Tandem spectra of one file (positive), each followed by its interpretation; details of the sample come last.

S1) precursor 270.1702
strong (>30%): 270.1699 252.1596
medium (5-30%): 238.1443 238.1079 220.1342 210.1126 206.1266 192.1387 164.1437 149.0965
Likely formula C14H23NO4 ([M+H]+, ion C14H24NO4+). Elutes at 5.5 min.

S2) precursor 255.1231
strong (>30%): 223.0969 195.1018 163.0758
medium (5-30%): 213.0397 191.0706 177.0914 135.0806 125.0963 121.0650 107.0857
Ion formula C13H19O5+; adduct and structure open. Elutes at 5.8 min.

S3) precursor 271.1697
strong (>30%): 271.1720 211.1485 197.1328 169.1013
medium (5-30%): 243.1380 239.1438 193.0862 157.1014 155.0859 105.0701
Ion formula C18H23O2+; adduct and structure open. Elutes at 5.3 min.

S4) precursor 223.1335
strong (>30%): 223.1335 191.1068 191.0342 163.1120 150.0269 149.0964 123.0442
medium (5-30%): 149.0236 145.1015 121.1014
Fragments: 191.1068 C12H15O2+, 163.1120 C11H15O+, 149.0964 C10H13O+, 123.0442 C7H7O2+. Ion formula C13H19O3+; adduct and structure open. Elutes at 5.5 min.

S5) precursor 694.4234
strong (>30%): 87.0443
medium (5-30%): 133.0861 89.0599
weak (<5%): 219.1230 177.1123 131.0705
Main product ions: 89.0599 C4H9O2+, 87.0443 C4H7O2+. Likely formula C30H60O16 ([M+NH4]+, ion C30H64NO16+). Class: Organooxygen compounds. Elutes at 5.5 min.
Chance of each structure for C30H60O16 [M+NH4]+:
  CC(=O)OCCOCCOCCOCCOCCOCCOCCOCCOCCOCCOCCOCCOCCOCCO (in silico), p=0.18
  something else, p=0.82

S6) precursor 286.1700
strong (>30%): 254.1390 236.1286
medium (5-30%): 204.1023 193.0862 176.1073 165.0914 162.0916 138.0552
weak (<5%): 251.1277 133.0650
No annotation. Elutes at 5.3 min.

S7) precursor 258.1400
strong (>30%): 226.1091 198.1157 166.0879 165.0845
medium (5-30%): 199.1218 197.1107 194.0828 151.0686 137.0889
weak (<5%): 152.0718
Unknown. Elutes at 5.6 min.

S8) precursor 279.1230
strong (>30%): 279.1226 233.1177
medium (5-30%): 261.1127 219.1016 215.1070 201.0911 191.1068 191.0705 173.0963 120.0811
Assigned ions: 261.1127 C15H17O4+, 233.1177 C14H17O3+, 191.1068 C12H15O2+. Precursor ion composition C15H19O5+; no structure assigned. Elutes at 5.3 min.

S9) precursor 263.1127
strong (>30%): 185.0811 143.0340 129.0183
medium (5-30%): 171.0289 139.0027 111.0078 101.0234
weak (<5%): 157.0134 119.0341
Assigned ions: 185.0811 C9H13O4+, 129.0183 C5H5O4+. Likely formula C11H18O7 ([M+H]+, ion C11H19O7+). Class: Carboxylic acids and derivatives. Elutes at 5.7 min.
Chance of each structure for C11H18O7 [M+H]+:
  CCCCOC(=O)CC(O)(CC(=O)OC)C(=O)O (in silico), p=0.05
  CCCCOC(=O)CC(O)(CC(=O)O)C(=O)OC (in silico), p=0.04
  CCCOC(=O)CC(O)(CC(=O)OC)C(=O)OC, p=0.03
  something else, p=0.88

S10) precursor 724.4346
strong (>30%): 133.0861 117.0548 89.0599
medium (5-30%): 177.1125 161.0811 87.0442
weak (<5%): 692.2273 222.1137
Likely formula C31H62O17 ([M+NH4]+, ion C31H66NO17+). Class: Carboxylic acids and derivatives. Elutes at 5.5 min.
Chance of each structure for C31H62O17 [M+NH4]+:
  COC(=O)COCCOCCOCCOCCOCCOCCOCCOCCOCCOCCOCCOCCOCCOCCO, p=0.44
  O=C(O)CCOCCOCCOCCOCCOCCOCCOCCOCCOCCOCCOCCOCCOCCOCCO, p=0.09
  something else, p=0.47

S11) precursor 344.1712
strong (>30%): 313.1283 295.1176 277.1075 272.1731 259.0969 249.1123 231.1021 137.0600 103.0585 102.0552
Ion formula C16H26NO7+; adduct and structure open. Elutes at 5.8 min.

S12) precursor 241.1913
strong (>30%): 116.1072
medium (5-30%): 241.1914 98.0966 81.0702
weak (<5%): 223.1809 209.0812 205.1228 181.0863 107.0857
Fragment formulas: 116.1072 C6H14NO+, 98.0966 C6H12N+, 81.0702 C6H9+. Ion formula C13H25N2O2+; adduct and structure open. Class: Organooxygen compounds. Elutes at 5.5 min.

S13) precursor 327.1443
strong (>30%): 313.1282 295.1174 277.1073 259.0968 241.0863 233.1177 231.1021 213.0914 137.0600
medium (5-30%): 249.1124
Ion formula C16H23O7+; adduct and structure open. Elutes at 5.8 min.

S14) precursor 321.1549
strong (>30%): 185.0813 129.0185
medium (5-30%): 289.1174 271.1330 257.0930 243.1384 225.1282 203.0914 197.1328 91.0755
Likely formula C14H24O8 ([M+H]+, ion C14H25O8+). Class: Carboxylic acids and derivatives. Elutes at 5.7 min.

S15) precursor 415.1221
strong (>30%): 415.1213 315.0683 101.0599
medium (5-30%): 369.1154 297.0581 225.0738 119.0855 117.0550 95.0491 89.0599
Fragment formulas: 369.1154 C15H22NaO9+, 315.0683 C11H16NaO9+, 101.0599 C5H9O2+. Likely formula C16H24O11 ([M+Na]+, ion C16H24NaO11+). Elutes at 5.8 min.

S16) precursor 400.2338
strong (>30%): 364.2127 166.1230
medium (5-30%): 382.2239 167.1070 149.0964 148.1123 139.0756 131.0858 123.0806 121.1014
Ion formula C20H34NO7+; adduct and structure open. Elutes at 5.8 min.

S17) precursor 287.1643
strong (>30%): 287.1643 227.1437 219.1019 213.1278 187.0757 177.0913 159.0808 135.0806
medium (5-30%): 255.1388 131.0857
Ion formula C18H23O3+; adduct and structure open. Elutes at 5.5 min.

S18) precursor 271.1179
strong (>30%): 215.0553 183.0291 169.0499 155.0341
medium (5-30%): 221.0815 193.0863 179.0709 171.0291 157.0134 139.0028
Ion formula C13H19O6+; adduct and structure open. Elutes at 5.9 min.

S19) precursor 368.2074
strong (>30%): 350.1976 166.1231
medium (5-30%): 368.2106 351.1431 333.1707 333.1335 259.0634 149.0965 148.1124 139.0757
Fragment formulas: 350.1976 C19H28NO5+, 166.1231 C10H16NO+. Likely formula C19H29NO6 ([M+H]+, ion C19H30NO6+). Elutes at 5.7 min.

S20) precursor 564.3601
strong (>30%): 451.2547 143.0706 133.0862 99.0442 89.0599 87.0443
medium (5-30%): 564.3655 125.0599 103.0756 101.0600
Likely formula C24H50O13 ([M+NH4]+, ion C24H54NO13+). Class: Organooxygen compounds. Elutes at 5.9 min.
Chance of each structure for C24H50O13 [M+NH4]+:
  dodecaethylene glycol, OCCOCCOCCOCCOCCOCCOCCOCCOCCOCCOCCOCCO, p=0.20
  something else, p=0.80

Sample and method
Source given for the study: environmental samples
Mass spectrometer: Q Exactive
Preparation in this study: Water samples extracted by solid-phase extraction (PPL), analyzed by LC-MS/MS on a Q Exactive, positive-mode data-dependent acquisition.
Sample: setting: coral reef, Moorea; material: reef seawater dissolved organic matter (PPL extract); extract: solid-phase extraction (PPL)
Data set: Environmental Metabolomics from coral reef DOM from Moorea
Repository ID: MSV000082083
